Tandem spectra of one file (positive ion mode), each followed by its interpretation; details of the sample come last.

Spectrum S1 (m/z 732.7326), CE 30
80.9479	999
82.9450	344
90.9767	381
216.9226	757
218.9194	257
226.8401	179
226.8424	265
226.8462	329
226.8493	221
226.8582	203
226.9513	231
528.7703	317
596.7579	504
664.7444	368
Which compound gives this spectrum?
Unassigned.

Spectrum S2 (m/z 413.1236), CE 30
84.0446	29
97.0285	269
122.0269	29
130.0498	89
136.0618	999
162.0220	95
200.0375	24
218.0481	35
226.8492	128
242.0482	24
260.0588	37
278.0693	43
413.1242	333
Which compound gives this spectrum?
Ion C15H21N6O6S+, likely [M+H]+ of C15H20N6O6S; structure open. Likely class: 5'-deoxyribonucleosides. Confidence 0.98.
Chance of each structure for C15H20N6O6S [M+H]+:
  CC(=O)NC(CSCC1OC(n2cnc3c(N)ncnc32)C(O)C1O)C(=O)O (in silico), p=22%
  none of these, p=78%
Assigned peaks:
  97.0285 C5H5O2+
  130.0498 C5H8NO3+
  136.0618 C5H6N5+
  162.0220 C5H8NO3S+
  278.0693 C10H16NO6S+
  413.1242 precursor

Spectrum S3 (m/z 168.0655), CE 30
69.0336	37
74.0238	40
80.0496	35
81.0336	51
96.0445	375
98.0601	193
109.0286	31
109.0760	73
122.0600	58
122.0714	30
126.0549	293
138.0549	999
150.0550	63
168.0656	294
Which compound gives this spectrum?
Level 3: related to the [M+H-2H2O]+ ion of N-acetylglucosamine, CC(=O)NC1C(O)OC(CO)C(O)C1O, with -H2O (-18.0106 Da). Ion formula C8H10NO3+. The link is tentative. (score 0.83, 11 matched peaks).
Assigned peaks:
  69.0336 C4H5O+ (C4H5NO2 lost)
  80.0496 C5H6N+ (C3H4O3 lost)
  81.0336 C5H5O+ (C3H5NO2 lost)
  96.0445 C5H6NO+ (C3H4O2 lost)
  98.0601 C5H8NO+ (C3H2O2 lost)
  109.0286 C6H5O2+ (C2H5NO lost)
  126.0549 C6H8NO2+ (C2H2O lost)
  138.0549 C7H8NO2+ (CH2O lost)
  150.0550 C8H8NO2+ (H2O lost)
  168.0656 precursor

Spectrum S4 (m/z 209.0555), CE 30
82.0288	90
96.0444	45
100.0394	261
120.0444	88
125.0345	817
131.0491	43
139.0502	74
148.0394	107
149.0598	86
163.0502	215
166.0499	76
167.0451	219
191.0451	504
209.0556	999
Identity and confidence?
Ion formula C9H9N2O4+; adduct and structure open. Confidence 0.97.
Assigned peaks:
  82.0288 C4H4NO+
  96.0444 C5H6NO+
  100.0394 C4H6NO2+
  120.0444 C7H6NO+ (C2H3NO3 lost)
  125.0345 C5H5N2O2+ (C4H4O2 lost)
  139.0502 C6H7N2O2+ (C3H2O2 lost)
  148.0394 C8H6NO2+ (CH3NO2 lost)
  163.0502 C8H7N2O2+ (CH2O2 lost)
  166.0499 C8H8NO3+ (HNCO lost)
  167.0451 C7H7N2O3+ (C2H2O lost)
  191.0451 C9H7N2O3+ (H2O lost)
  209.0556 precursor

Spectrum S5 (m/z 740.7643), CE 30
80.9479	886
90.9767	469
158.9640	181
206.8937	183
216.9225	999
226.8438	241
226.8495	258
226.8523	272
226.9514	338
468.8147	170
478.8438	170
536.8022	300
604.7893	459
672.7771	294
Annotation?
No annotation.

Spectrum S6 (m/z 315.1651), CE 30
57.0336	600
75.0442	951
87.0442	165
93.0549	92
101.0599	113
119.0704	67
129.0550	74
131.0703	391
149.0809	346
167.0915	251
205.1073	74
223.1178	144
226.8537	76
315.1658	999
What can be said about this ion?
Ion C12H27O9+, likely [M+H]+ of C12H26O9; structure open. Likely class: Glycerolipids. Confidence 0.99.
Chance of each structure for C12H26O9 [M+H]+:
  OCC(O)COCC(O)COCC(O)COCC(O)CO, p=24%
  OCC(O)COCC(O)COCC(CO)OCC(O)CO, p=12%
  3-[2,3-bis(2,3-dihydroxypropoxy)propoxy]propane-1,2-diol, OCC(O)COCC(COCC(O)CO)OCC(O)CO, p=11%
  OCC(O)COC(CO)COCC(CO)OCC(O)CO, p=4%
  none of these, p=49%
Assigned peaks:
  57.0336 C3H5O+
  75.0442 C3H7O2+
  87.0442 C4H7O2+
  93.0549 C3H9O3+
  101.0599 C5H9O2+
  119.0704 C5H11O3+
  129.0550 C6H9O3+
  131.0703 C6H11O3+
  149.0809 C6H13O4+
  167.0915 C6H15O5+
  205.1073 C9H17O5+
  223.1178 C9H19O6+ (C3H8O3 lost)
  315.1658 precursor

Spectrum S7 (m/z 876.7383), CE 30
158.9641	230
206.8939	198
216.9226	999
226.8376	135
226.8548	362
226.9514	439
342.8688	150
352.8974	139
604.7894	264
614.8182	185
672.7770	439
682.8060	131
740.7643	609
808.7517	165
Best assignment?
Unknown.

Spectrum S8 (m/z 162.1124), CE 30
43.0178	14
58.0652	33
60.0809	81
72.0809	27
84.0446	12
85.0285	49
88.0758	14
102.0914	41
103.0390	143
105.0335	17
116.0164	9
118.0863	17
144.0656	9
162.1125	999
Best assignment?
Ion formula C7H16NO3+; adduct and structure open. Likely class: Organonitrogen compounds. Confidence 1.00.
Assigned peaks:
  43.0178 C2H3O+
  58.0652 C3H8N+
  60.0809 C3H10N+
  72.0809 C4H10N+ (C3H6O3 lost)
  84.0446 C4H6NO+ (C3H10O2 lost)
  85.0285 C4H5O2+ (C3H11NO lost)
  88.0758 C4H10NO+ (C3H6O2 lost)
  102.0914 C5H12NO+ (C2H4O2 lost)
  103.0390 C4H7O3+ (C3H9N lost)
  118.0863 C5H12NO2+ (C2H4O lost)
  162.1125 precursor

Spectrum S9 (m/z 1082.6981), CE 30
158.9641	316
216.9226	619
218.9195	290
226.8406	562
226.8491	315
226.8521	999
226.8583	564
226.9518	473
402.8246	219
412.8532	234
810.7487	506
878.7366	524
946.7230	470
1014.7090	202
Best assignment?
Unknown.

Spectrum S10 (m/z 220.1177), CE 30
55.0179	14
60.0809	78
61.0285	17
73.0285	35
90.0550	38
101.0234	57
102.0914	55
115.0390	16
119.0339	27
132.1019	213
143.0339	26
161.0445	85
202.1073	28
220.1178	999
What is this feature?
Ion formula C9H18NO5+; adduct and structure open. Confidence 1.00.
Chance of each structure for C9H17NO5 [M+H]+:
  CC(=O)OC(C(=O)[O-])C(O)C[N+](C)(C)C (in silico), p=7%
  CC(=O)OC(C[N+](C)(C)C)C(O)C(=O)[O-] (in silico), p=6%
  none of these, p=87%
Assigned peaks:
  55.0179 C3H3O+
  60.0809 C3H10N+
  61.0285 C2H5O2+
  73.0285 C3H5O2+
  90.0550 C3H8NO2+
  101.0234 C4H5O3+
  102.0914 C5H12NO+
  115.0390 C5H7O3+
  119.0339 C4H7O4+
  132.1019 C6H14NO2+ (C3H4O3 lost)
  143.0339 C6H7O4+ (C3H11NO lost)
  161.0445 C6H9O5+ (C3H9N lost)
  202.1073 C9H16NO4+ (H2O lost)
  220.1178 precursor

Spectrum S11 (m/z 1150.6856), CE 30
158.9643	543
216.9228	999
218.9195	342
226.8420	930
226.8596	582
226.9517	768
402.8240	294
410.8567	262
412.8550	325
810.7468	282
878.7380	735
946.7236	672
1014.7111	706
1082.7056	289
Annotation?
Unknown.

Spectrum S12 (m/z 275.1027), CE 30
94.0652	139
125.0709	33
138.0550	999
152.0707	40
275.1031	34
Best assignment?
Ion formula C14H15N2O4+; adduct and structure open. Confidence 1.00.
Assigned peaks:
  94.0652 C6H8N+
  138.0550 C7H8NO2+
  275.1031 precursor

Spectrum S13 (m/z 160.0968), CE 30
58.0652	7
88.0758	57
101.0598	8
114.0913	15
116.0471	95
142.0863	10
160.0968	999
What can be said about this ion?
Ion formula C7H14NO3+; adduct and structure open. Confidence 0.98.
Assigned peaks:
  58.0652 C3H8N+
  88.0758 C4H10NO+ (C3H4O2 lost)
  101.0598 C5H9O2+ (C2H5NO lost)
  114.0913 C6H12NO+ (CH2O2 lost)
  142.0863 C7H12NO2+ (H2O lost)
  160.0968 precursor

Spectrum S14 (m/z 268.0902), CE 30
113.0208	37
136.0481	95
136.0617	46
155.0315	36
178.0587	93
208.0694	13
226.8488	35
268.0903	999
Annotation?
Ion C9H15N3NaO5+, likely [M+Na]+ of C9H15N3O5; structure open. Confidence 0.95.
Chance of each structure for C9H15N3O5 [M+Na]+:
  NC1=NC(=O)N(C2OC(CO)C(O)C2O)CC1, p=21%
  none of these, p=79%
Assigned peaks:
  113.0208 C3H6NaO3+
  136.0481 C4H7N3NaO+
  155.0315 C5H8NaO4+
  178.0587 C6H9N3NaO2+ (C3H6O3 lost)
  208.0694 C7H11N3NaO3+ (C2H4O2 lost)
  268.0903 precursor

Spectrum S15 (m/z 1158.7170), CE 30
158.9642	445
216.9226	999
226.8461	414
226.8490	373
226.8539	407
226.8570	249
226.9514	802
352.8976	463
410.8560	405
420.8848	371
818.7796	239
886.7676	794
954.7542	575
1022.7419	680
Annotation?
Unknown.

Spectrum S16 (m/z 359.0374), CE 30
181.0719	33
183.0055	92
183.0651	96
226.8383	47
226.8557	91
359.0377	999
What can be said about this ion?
Not annotated.

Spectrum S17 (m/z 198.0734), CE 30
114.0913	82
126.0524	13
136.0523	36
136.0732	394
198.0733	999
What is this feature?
Ion C7H13NNaO4+, likely [M+Na]+ of C7H13NO4; structure open. Likely class: Carboxylic acids and derivatives. Confidence 0.93.
Assigned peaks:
  114.0913 C6H12NO+ (CHNaO3 lost)
  136.0732 C6H11NNaO+ (CH2O3 lost)
  198.0733 precursor

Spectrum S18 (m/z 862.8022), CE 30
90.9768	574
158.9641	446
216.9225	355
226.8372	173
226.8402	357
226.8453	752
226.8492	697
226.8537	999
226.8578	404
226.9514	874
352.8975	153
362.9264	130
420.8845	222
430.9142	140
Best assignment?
Unknown.

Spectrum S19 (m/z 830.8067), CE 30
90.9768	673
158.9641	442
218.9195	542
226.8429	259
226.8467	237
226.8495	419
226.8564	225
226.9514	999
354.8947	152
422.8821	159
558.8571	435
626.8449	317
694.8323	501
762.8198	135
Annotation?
Unassigned.

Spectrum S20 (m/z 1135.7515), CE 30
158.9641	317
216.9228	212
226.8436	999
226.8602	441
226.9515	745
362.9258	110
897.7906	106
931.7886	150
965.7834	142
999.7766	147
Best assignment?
Unassigned.

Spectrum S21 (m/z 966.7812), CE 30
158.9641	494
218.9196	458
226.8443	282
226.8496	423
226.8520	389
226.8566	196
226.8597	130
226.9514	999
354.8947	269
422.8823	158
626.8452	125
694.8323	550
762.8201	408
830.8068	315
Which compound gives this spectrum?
Not annotated.

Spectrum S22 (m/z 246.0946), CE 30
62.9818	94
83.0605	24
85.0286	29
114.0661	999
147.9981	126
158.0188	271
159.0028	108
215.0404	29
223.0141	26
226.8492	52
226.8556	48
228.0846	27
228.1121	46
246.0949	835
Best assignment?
Unassigned.

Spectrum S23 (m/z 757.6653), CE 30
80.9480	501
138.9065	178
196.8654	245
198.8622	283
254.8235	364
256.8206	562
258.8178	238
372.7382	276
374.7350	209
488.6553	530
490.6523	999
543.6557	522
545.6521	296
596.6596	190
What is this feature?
Unassigned.

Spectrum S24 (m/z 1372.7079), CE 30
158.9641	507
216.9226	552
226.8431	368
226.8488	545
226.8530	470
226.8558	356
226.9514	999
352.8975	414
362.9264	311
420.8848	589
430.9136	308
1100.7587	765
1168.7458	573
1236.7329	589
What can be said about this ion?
Unknown.

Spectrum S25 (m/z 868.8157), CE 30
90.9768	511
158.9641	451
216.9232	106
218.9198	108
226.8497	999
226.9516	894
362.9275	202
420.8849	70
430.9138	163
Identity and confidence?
Unassigned.

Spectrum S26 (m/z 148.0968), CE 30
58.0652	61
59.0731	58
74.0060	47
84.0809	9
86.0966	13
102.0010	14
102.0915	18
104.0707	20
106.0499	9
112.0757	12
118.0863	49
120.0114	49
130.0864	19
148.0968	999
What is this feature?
Ion formula C6H14NO3+; adduct and structure open. Likely class: Carboxylic acids and derivatives. Confidence 0.99.
Assigned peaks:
  58.0652 C3H8N+ (C3H6O3 lost)
  84.0809 C5H10N+ (CH2O2 + H2O lost)
  86.0966 C5H12N+ (CH2O3 lost)
  102.0915 C5H12NO+ (CH2O2 lost)
  104.0707 C4H10NO2+ (C2H4O lost)
  106.0499 C3H8NO3+ (C3H6 lost)
  112.0757 C6H10NO+ (2 H2O lost)
  118.0863 C5H12NO2+ (CH2O lost)
  130.0864 C6H12NO2+ (H2O lost)
  148.0968 precursor

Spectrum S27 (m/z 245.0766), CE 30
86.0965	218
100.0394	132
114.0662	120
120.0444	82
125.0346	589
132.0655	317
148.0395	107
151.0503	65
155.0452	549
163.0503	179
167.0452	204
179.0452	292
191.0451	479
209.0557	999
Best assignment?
C9H12N2O6, [M+H]+: Pseudouridine or an isomer (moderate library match). OCC1OC(c2cnc(O)nc2O)C(O)C1O. (Nucleosides, nucleotides, and analogues / Nucleoside and nucleotide analogues).
Assigned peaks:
  100.0394 C4H6NO2+
  120.0444 C7H6NO+
  125.0346 C5H5N2O2+
  148.0395 C8H6NO2+ (CH7NO4 lost)
  151.0503 C7H7N2O2+ (C2H6O4 lost)
  155.0452 C6H7N2O3+ (C3H6O3 lost)
  163.0503 C8H7N2O2+ (CH6O4 lost)
  167.0452 C7H7N2O3+ (C2H6O3 lost)
  179.0452 C8H7N2O3+ (CH6O3 lost)
  191.0451 C9H7N2O3+ (3 H2O lost)
  209.0557 C9H9N2O4+ (2 H2O lost)

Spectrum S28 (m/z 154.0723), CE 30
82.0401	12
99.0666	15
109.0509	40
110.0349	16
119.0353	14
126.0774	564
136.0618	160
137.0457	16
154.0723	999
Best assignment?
[M+H]+ of C5H7N5O; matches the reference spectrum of Nc1ncnc(N)c1NC=O. Belongs to Organoheterocyclic compounds > Diazines.
Assigned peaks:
  82.0401 C3H4N3+ (C2H4N2O lost)
  109.0509 C4H5N4+ (CH3NO lost)
  110.0349 C4H4N3O+ (CH4N2 lost)
  119.0353 C5H3N4+ (H2O + NH3 lost)
  136.0618 C5H6N5+ (H2O lost)
  137.0457 C5H5N4O+ (NH3 lost)
  154.0723 precursor

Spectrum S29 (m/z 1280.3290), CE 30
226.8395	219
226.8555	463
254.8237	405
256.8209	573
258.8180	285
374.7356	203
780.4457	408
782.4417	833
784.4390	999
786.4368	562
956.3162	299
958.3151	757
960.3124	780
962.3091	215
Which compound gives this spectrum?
Unknown.

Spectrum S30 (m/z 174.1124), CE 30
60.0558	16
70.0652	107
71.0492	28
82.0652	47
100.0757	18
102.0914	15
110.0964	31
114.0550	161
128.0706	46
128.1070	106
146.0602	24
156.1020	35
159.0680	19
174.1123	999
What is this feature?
Ion C8H16NO3+, likely [M+H]+ of C8H15NO3; structure open. Confidence 0.82.
Assigned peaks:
  70.0652 C4H8N+
  71.0492 C4H7O+
  82.0652 C5H8N+ (C3H8O3 lost)
  100.0757 C5H10NO+ (C3H6O2 lost)
  102.0914 C5H12NO+ (C3H4O2 lost)
  110.0964 C7H12N+ (CH2O2 + H2O lost)
  114.0550 C5H8NO2+ (C3H8O lost)
  128.0706 C6H10NO2+ (C2H6O lost)
  128.1070 C7H14NO+ (CH2O2 lost)
  156.1020 C8H14NO2+ (H2O lost)
  174.1123 precursor

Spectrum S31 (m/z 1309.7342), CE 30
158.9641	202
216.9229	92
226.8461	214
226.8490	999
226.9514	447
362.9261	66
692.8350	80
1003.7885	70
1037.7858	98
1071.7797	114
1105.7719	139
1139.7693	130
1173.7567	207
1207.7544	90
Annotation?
No confident match or formula.

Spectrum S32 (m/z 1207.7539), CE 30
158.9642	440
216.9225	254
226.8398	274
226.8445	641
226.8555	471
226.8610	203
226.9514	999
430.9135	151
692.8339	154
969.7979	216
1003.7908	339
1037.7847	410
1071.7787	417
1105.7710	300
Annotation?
No confident match or formula.

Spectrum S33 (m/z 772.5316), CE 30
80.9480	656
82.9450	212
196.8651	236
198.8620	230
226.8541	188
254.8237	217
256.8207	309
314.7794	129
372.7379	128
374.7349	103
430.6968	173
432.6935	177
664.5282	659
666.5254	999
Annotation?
Unassigned.
